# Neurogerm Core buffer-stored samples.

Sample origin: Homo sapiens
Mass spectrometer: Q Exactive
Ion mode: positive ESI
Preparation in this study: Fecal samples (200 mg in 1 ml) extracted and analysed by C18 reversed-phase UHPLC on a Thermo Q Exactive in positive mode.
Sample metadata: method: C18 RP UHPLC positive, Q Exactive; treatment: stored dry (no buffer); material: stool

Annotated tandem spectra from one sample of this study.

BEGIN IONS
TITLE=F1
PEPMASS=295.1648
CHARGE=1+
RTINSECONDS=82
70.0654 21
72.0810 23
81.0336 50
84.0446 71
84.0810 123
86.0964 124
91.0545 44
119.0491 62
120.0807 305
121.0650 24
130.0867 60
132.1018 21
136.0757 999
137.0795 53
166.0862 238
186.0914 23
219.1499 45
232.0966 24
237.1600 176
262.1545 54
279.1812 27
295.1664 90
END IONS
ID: Formula C15H22N2O4, ion [M+H]+. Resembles H-Tyr-Leu-OH (CC(C)CC(NC(=O)C(N)Cc1ccc(O)cc1)C(=O)O) but not peak for peak; possibly an isomer.
Fragment ions: m/z 70.0654 C4H8N+; m/z 72.0810 C4H10N+; m/z 84.0446 C4H6NO+; m/z 84.0810 C5H10N+; m/z 86.0964 C5H12N+; m/z 91.0545 C7H7+; m/z 119.0491 C8H7O+; m/z 120.0807 C8H10N+; m/z 121.0650 C8H9O+; m/z 130.0867 C6H12NO2+; m/z 132.1018 C6H14NO2+; m/z 136.0757 C8H10NO+; m/z 166.0862 C9H12NO2+; m/z 295.1664 C15H23N2O4+ (precursor)

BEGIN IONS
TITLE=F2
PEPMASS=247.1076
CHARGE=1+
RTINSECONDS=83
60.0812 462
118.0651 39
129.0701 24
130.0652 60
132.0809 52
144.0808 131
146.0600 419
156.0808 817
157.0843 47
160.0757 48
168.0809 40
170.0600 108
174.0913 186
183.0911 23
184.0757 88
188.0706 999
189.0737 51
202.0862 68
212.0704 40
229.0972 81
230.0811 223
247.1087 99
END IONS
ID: C13H15N2O3+; most likely C13H14N2O3 as [M+H]+. No structure assigned.
Fragment ions: m/z 60.0812 C3H10N+; m/z 130.0652 C9H8N+; m/z 132.0809 C9H10N+; m/z 144.0808 C10H10N+; m/z 146.0600 C9H8NO+; m/z 156.0808 C11H10N+ loss of C2H5NO3; m/z 160.0757 C10H10NO+ loss of C3H5NO2; m/z 170.0600 C11H8NO+ loss of C2H7NO2; m/z 174.0913 C11H12NO+ loss of C2H3NO2; m/z 184.0757 C12H10NO+ loss of CH5NO2; m/z 188.0706 C11H10NO2+ loss of C2H5NO; m/z 202.0862 C12H12NO2+ loss of CH3NO; m/z 229.0972 C13H13N2O2+ loss of H2O; m/z 230.0811 C13H12NO3+ loss of NH3; m/z 247.1087 C13H15N2O3+ (precursor)
Possible structures for C13H14N2O3 [M+H]+ (probability): O=C(O)C1Cc2c([nH]c3ccccc23)C(CO)N1, p=0.43; 2-amino-5-(1H-indol-3-yl)-4-oxopentanoic acid, NC(CC(=O)Cc1c[nH]c2ccccc12)C(=O)O, p=0.04; not listed, p=0.53

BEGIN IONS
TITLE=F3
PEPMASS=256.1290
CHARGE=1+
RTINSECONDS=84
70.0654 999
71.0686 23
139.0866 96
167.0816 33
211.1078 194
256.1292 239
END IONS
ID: Composition C11H18N3O4+; not identified further.
Fragment ions: m/z 70.0654 C4H8N+; m/z 139.0866 C7H11N2O+; m/z 211.1078 C10H15N2O3+ loss of CH3NO; m/z 256.1292 C11H18N3O4+ (precursor)

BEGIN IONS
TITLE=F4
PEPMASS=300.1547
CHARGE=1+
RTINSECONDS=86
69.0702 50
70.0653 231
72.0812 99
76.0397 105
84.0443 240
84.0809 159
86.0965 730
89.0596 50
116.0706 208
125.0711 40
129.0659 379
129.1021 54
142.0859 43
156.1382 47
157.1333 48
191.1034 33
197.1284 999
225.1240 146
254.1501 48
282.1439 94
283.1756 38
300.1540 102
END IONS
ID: C13H22N3O5+; most likely C13H21N3O5 as [M+H]+. No structure assigned.
Fragment ions: m/z 69.0702 C5H9+; m/z 70.0653 C4H8N+; m/z 72.0812 C4H10N+; m/z 76.0397 C2H6NO2+; m/z 84.0443 C4H6NO+; m/z 84.0809 C5H10N+; m/z 86.0965 C5H12N+; m/z 89.0596 C4H9O2+; m/z 116.0706 C5H10NO2+; m/z 129.0659 C5H9N2O2+; m/z 129.1021 C6H13N2O+; m/z 142.0859 C7H12NO2+; m/z 156.1382 C9H18NO+; m/z 157.1333 C8H17N2O+; m/z 197.1284 C10H17N2O2+; m/z 225.1240 C11H17N2O3+ loss of C2H5NO2; m/z 254.1501 C12H20N3O3+ loss of CH2O2; m/z 282.1439 C13H20N3O4+ loss of H2O; m/z 300.1540 C13H22N3O5+ (precursor)

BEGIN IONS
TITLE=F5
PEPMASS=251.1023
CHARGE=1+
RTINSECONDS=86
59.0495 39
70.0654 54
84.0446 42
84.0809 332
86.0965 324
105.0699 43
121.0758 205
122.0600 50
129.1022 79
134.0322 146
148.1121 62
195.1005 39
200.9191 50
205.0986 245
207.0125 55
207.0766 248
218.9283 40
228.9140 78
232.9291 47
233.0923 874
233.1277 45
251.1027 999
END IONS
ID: Best ion formula, uncertain: C12H15N2O4+. May be an in-source fragment.
Fragment ions: m/z 59.0495 C3H7O+; m/z 70.0654 C4H8N+; m/z 84.0446 C4H6NO+; m/z 84.0809 C5H10N+; m/z 105.0699 C8H9+; m/z 121.0758 C7H9N2+; m/z 122.0600 C7H8NO+; m/z 148.1121 C10H14N+; m/z 207.0766 C10H11N2O3+ loss of C2H4O; m/z 233.0923 C12H13N2O3+ loss of H2O; m/z 251.1027 C12H15N2O4+ (precursor)

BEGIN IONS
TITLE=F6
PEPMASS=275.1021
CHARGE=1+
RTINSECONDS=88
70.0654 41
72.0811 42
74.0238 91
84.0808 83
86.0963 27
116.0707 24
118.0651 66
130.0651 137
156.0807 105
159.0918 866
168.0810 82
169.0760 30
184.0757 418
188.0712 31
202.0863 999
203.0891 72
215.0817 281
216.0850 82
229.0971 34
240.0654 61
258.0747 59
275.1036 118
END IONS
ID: Level 4: C14H14N2O4 | [M+H]+.
Fragment ions: m/z 70.0654 C4H8N+; m/z 72.0811 C4H10N+; m/z 74.0238 C2H4NO2+; m/z 84.0808 C5H10N+; m/z 118.0651 C8H8N+; m/z 130.0651 C9H8N+; m/z 156.0807 C11H10N+; m/z 159.0918 C10H11N2+; m/z 168.0810 C12H10N+; m/z 184.0757 C12H10NO+ loss of C2H5NO3; m/z 202.0863 C12H12NO2+ loss of C2H3NO2; m/z 215.0817 C12H11N2O2+ loss of C2H4O2; m/z 240.0654 C14H10NO3+ loss of H2O + NH3; m/z 258.0747 C14H12NO4+ loss of NH3; m/z 275.1036 C14H15N2O4+ (precursor)

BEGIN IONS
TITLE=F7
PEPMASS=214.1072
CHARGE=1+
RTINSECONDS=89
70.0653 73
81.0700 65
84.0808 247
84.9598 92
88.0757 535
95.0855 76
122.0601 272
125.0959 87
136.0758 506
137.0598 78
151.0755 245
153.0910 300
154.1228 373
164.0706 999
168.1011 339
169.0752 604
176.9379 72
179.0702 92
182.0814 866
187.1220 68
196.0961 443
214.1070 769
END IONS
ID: C10H16NO4+; most likely C10H15NO4 as [M+H]+. No structure assigned.
Fragment ions: m/z 70.0653 C4H8N+; m/z 81.0700 C6H9+; m/z 84.0808 C5H10N+; m/z 88.0757 C4H10NO+; m/z 95.0855 C7H11+; m/z 122.0601 C7H8NO+ loss of C3H8O3; m/z 125.0959 C8H13O+ loss of C2H3NO3; m/z 136.0758 C8H10NO+ loss of C2H6O3; m/z 137.0598 C8H9O2+ loss of C2H7NO2; m/z 151.0755 C9H11O2+ loss of CH5NO2; m/z 153.0910 C9H13O2+ loss of CH3NO2; m/z 164.0706 C9H10NO2+ loss of CH6O2; m/z 168.1011 C9H14NO2+ loss of CH2O2; m/z 179.0702 C10H11O3+ loss of H2O + NH3; m/z 182.0814 C9H12NO3+ loss of CH4O; m/z 196.0961 C10H14NO3+ loss of H2O; m/z 214.1070 C10H16NO4+ (precursor)

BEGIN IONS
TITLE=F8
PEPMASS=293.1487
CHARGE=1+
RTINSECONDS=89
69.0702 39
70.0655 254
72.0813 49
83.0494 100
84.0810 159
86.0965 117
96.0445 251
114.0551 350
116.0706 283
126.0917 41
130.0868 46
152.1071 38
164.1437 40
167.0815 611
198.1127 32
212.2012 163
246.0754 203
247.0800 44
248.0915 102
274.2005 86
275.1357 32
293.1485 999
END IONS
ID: Composition C15H21N2O4+; not identified further.
Fragment ions: m/z 69.0702 C5H9+; m/z 70.0655 C4H8N+; m/z 72.0813 C4H10N+; m/z 83.0494 C5H7O+; m/z 84.0810 C5H10N+; m/z 86.0965 C5H12N+; m/z 96.0445 C5H6NO+; m/z 114.0551 C5H8NO2+; m/z 116.0706 C5H10NO2+; m/z 126.0917 C7H12NO+; m/z 130.0868 C6H12NO2+; m/z 152.1071 C9H14NO+; m/z 164.1437 C11H18N+; m/z 167.0815 C8H11N2O2+; m/z 198.1127 C10H16NO3+ loss of C5H5NO; m/z 248.0915 C13H14NO4+ loss of C2H7N; m/z 293.1485 C15H21N2O4+ (precursor)
Possible structures for C15H20N2O4 [M+H]+ (probability): O=C(O)C1CCCN1C(=O)CCCCn1ccccc1=O, p=0.17; not listed, p=0.83

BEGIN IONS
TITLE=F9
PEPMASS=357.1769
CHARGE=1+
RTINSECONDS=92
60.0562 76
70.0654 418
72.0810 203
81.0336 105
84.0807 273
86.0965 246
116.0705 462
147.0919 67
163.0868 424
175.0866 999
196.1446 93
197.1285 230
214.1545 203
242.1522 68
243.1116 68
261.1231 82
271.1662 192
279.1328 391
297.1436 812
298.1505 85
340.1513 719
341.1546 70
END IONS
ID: Composition C15H25N4O6+; not identified further.
Fragment ions: m/z 70.0654 C4H8N+; m/z 72.0810 C4H10N+; m/z 81.0336 C5H5O+; m/z 84.0807 C5H10N+; m/z 86.0965 C5H12N+; m/z 116.0705 C5H10NO2+; m/z 147.0919 C9H11N2+; m/z 163.0868 C9H11N2O+; m/z 175.0866 C10H11N2O+; m/z 196.1446 C10H18N3O+; m/z 197.1285 C10H17N2O2+; m/z 214.1545 C10H20N3O2+; m/z 243.1116 C14H15N2O2+; m/z 261.1231 C14H17N2O3+ loss of CH8N2O3; m/z 271.1662 C13H23N2O4+ loss of C2H2N2O2; m/z 279.1328 C14H19N2O4+ loss of CH6N2O2; m/z 297.1436 C14H21N2O5+ loss of CH4N2O; m/z 340.1513 C15H22N3O6+ loss of NH3

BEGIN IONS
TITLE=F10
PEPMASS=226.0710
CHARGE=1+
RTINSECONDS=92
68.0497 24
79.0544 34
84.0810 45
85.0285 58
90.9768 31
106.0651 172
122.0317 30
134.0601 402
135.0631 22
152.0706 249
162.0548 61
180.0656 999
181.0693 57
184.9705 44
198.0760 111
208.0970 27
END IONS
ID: C10H12NO5+; most likely C10H11NO5 as [M+H]+. No structure assigned.
Fragment ions: m/z 85.0285 C4H5O2+; m/z 106.0651 C7H8N+; m/z 134.0601 C8H8NO+ loss of C2H4O4; m/z 152.0706 C8H10NO2+ loss of C2H2O3; m/z 162.0548 C9H8NO2+ loss of CH2O2 + H2O; m/z 180.0656 C9H10NO3+ loss of CH2O2; m/z 198.0760 C9H12NO4+ loss of CO
Possible structures for C10H11NO5 [M+H]+ (probability): 2-(2-formylpyrrol-1-yl)pentanedioic acid, O=Cc1cccn1C(CCC(=O)O)C(=O)O, p=0.31; not listed, p=0.69

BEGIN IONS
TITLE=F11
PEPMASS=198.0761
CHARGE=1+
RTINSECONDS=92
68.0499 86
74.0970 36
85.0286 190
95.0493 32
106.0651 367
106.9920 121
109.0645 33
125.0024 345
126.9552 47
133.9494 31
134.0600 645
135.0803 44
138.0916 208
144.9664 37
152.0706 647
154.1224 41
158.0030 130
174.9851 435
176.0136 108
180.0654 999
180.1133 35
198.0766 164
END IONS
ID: C9H12NO4+; most likely C9H11NO4 as [M+H]+. No structure assigned.
Fragment ions: m/z 68.0499 C4H6N+; m/z 85.0286 C4H5O2+; m/z 106.0651 C7H8N+ loss of C2H4O4; m/z 134.0600 C8H8NO+ loss of CH2O2 + H2O; m/z 152.0706 C8H10NO2+ loss of CH2O2; m/z 180.0654 C9H10NO3+ loss of H2O; m/z 198.0766 C9H12NO4+ (precursor)

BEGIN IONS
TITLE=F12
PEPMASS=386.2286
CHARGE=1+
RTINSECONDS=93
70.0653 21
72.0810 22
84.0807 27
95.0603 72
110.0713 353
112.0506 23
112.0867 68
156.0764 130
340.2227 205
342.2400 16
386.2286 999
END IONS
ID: Best ion formula, uncertain: C18H32N3O6+. Class: Carboxylic acids and derivatives.
Fragment ions: m/z 70.0653 C4H8N+; m/z 72.0810 C4H10N+; m/z 84.0807 C5H10N+; m/z 95.0603 C5H7N2+; m/z 110.0713 C5H8N3+; m/z 112.0506 C4H6N3O+; m/z 112.0867 C5H10N3+; m/z 156.0764 C6H10N3O2+; m/z 340.2227 C17H30N3O4+ loss of CH2O2; m/z 342.2400 C17H32N3O4+ loss of CO2; m/z 386.2286 C18H32N3O6+ (precursor)

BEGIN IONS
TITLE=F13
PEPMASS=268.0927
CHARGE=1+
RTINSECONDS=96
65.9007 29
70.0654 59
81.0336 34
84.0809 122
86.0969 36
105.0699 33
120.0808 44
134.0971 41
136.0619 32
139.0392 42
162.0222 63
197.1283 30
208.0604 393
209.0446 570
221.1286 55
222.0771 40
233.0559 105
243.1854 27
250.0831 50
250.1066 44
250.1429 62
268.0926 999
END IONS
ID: C11H14N3O5+; most likely C11H13N3O5 as [M+H]+. No structure assigned.
Fragment ions: m/z 70.0654 C4H8N+; m/z 81.0336 C5H5O+; m/z 84.0809 C5H10N+; m/z 105.0699 C8H9+; m/z 120.0808 C8H10N+; m/z 134.0971 C9H12N+; m/z 139.0392 C7H7O3+; m/z 208.0604 C10H10NO4+ loss of CH4N2O; m/z 209.0446 C10H9O5+ loss of CH5N3; m/z 233.0559 C11H9N2O4+ loss of H2O + NH3; m/z 250.0831 C11H12N3O4+ loss of H2O; m/z 268.0926 C11H14N3O5+ (precursor)

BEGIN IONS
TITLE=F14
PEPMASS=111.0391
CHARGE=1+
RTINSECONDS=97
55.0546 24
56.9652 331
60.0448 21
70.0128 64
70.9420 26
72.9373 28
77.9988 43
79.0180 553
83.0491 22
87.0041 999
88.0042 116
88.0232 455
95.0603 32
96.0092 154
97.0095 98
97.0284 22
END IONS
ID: Unassigned.

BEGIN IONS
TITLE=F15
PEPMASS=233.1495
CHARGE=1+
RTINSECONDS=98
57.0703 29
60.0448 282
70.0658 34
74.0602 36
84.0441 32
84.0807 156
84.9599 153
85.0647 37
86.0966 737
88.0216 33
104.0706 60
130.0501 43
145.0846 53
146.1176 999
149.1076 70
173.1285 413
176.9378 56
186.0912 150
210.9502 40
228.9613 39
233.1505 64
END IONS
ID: C10H21N2O4+; most likely C10H20N2O4 as [M+H]+. No structure assigned.
Fragment ions: m/z 60.0448 C2H6NO+; m/z 84.0807 C5H10N+; m/z 86.0966 C5H12N+; m/z 104.0706 C4H10NO2+; m/z 130.0501 C5H8NO3+; m/z 146.1176 C7H16NO2+ loss of C3H5NO2; m/z 149.1076 C9H13N2+ loss of CH8O4; m/z 173.1285 C8H17N2O2+ loss of C2H4O2; m/z 233.1505 C10H21N2O4+ (precursor)
Possible structures for C10H20N2O4 [M+H]+ (probability): CCC(C)C(NC(=O)C(N)CO)C(=O)OC (in silico), p=0.12; not listed, p=0.88

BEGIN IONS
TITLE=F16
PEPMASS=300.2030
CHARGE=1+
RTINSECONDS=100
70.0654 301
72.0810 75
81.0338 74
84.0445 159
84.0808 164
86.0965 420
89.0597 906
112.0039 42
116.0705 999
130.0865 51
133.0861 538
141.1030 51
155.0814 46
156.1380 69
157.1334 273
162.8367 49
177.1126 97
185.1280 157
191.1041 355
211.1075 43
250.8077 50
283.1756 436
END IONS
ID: Composition C12H30NO7+; not identified further. Class: Organooxygen compounds.
Fragment ions: m/z 81.0338 C5H5O+; m/z 89.0597 C4H9O2+; m/z 133.0861 C6H13O3+; m/z 156.1380 C9H18NO+; m/z 283.1756 C12H27O7+ loss of NH3

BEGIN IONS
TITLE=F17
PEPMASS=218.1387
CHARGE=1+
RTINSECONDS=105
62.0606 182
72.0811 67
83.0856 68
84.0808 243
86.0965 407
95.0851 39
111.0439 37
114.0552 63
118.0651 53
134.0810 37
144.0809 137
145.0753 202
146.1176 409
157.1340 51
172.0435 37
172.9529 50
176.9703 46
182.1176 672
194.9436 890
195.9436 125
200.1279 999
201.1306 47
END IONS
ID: Composition C10H20NO4+; not identified further.
Fragment ions: m/z 62.0606 C2H8NO+; m/z 72.0811 C4H10N+; m/z 83.0856 C6H11+; m/z 84.0808 C5H10N+; m/z 86.0965 C5H12N+; m/z 114.0552 C5H8NO2+; m/z 118.0651 C8H8N+; m/z 146.1176 C7H16NO2+ loss of C3H4O2; m/z 182.1176 C10H16NO2+ loss of 2 H2O; m/z 200.1279 C10H18NO3+ loss of H2O

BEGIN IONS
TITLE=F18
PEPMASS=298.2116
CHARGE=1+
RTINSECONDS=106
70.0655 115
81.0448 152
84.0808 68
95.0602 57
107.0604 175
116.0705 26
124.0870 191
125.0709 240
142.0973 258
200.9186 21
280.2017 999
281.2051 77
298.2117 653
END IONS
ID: C15H28N3O3+; most likely C15H27N3O3 as [M+H]+. No structure assigned.
Fragment ions: m/z 70.0655 C4H8N+; m/z 81.0448 C4H5N2+; m/z 84.0808 C5H10N+; m/z 95.0602 C5H7N2+; m/z 107.0604 C6H7N2+; m/z 124.0870 C6H10N3+; m/z 125.0709 C6H9N2O+; m/z 142.0973 C6H12N3O+; m/z 280.2017 C15H26N3O2+ loss of H2O; m/z 298.2117 C15H28N3O3+ (precursor)

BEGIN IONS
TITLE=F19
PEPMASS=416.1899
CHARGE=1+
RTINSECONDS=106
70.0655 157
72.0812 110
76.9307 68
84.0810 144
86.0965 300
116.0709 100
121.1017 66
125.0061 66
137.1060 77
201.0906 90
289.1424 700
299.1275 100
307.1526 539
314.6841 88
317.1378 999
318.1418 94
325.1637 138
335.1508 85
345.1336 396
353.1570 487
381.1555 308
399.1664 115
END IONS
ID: Composition C19H30NO9+; not identified further.
Fragment ions: m/z 121.1017 C9H13+; m/z 201.0906 C13H13O2+; m/z 289.1424 C17H21O4+; m/z 299.1275 C18H19O4+; m/z 307.1526 C17H23O5+; m/z 317.1378 C18H21O5+ loss of CH9NO4; m/z 325.1637 C17H25O6+ loss of C2H5NO3; m/z 345.1336 C19H21O6+ loss of H9NO3; m/z 381.1555 C19H25O8+ loss of H2O + NH3; m/z 399.1664 C19H27O9+ loss of NH3

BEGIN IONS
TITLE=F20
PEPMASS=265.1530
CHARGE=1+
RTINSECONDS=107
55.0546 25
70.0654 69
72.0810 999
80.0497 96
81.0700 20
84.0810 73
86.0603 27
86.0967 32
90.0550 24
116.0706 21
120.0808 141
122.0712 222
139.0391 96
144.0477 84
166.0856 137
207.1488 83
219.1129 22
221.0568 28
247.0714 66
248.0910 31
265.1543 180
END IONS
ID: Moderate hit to Valylphenylalanine, CC(C)C(N)C(=O)NC(Cc1ccccc1)C(=O)O; C14H20N2O3 as [M+H]+. The formula is firmer than the structure.
Fragment ions: m/z 55.0546 C4H7+; m/z 70.0654 C4H8N+; m/z 72.0810 C4H10N+; m/z 84.0810 C5H10N+; m/z 86.0967 C5H12N+; m/z 116.0706 C5H10NO2+; m/z 120.0808 C8H10N+; m/z 166.0856 C9H12NO2+ loss of C5H9NO; m/z 265.1543 C14H21N2O3+ (precursor)
